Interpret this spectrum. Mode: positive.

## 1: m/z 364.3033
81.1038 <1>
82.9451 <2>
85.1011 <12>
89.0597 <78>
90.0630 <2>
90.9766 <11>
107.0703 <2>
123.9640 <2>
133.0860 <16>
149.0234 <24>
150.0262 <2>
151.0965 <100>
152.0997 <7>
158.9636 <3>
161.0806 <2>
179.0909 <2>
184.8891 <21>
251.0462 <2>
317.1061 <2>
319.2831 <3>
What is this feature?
Ion C19H42NO5+, likely [M+NH4]+ of C19H38O5; structure open. Eluted at 9.5 min.
Ranked candidates for C19H38O5 [M+NH4]+: 2-[2-(2-dodecoxyethoxy)ethoxy]ethyl formate, CCCCCCCCCCCCOCCOCCOCCOC=O 52%; other 48%
Fragment ions: 151.0965 = C6H15O4+; 85.1011 = C6H13+

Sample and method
Acquired on: Q Exactive
Run type: blank
Dataset: ONR RatStudy
Keywords: Sleep Deprivation
Repository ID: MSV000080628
